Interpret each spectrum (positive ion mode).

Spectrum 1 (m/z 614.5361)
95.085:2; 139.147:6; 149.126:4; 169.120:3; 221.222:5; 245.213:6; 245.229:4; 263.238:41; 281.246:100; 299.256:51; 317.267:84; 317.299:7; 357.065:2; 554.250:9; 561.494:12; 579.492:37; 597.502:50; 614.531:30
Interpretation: Composition C36H72NO6+; not identified further. Retention time: 3.0 min.
Annotated peaks: 614.531 C36H72NO6+ precursor; 317.267 C18H37O4+; 299.256 C18H35O3+; 281.246 C18H33O2+; 263.238 C18H31O+

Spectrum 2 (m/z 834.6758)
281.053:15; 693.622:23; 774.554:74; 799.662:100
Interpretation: Lipid HexCer 42:1;O2 (C48H93NO8, [M+Na]+); chains and positions are not fixed. Another ion of the same compound would help confirm this. Retention time: 8.5 min.

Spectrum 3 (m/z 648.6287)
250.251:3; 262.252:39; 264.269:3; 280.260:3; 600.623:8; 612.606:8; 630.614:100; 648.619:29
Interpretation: Ion C42H82NO3+, likely [M+H]+ of C42H81NO3; structure open. Class: Sphingolipids. Retention time: 8.6 min.
Annotated peaks: 630.614 C42H80NO2+ (loss of H2O); 612.606 C42H78NO+ (loss of 2 H2O); 262.252 C18H32N+

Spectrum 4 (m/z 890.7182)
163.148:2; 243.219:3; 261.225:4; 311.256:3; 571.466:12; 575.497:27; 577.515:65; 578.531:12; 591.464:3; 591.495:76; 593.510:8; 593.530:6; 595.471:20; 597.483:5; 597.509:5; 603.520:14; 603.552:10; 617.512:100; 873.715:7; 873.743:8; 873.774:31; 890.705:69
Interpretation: triacylglycerol; TG 54:9; C57H92O6; [M+NH4]+. Retention time: 9.6 min.
Annotated peaks: 617.512 C39H69O5+; 603.520 C38H69NO4+•; 597.509 C36H69O6+; 595.471 C39H63O4+; 593.530 C41H69O2+; 593.510 C37H69O5+; 591.495 C37H67O5+; 578.531 C40H68NO+; 577.515 C37H69O4+

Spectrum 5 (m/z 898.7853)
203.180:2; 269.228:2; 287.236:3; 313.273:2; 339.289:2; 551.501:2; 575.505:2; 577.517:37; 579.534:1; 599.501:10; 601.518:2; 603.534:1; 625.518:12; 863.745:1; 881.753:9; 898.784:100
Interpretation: [M+NH4]+ of TG 54:5, C57H100O6 (rule-based lipid annotation). Retention time: 10.4 min.
Annotated peaks: 898.784 C57H104NO6+ precursor; 881.753 C57H101O6+ (loss of NH3); 625.518 C41H69O4+; 601.518 C39H69O4+; 599.501 C39H67O4+; 577.517 C37H69O4+; 575.505 C37H67O4+; 551.501 C35H67O4+; 339.289 C21H39O3+; 313.273 C19H37O3+; 287.236 C20H31O+; 203.180 C15H23+

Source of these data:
Run type: pooled QC
Study: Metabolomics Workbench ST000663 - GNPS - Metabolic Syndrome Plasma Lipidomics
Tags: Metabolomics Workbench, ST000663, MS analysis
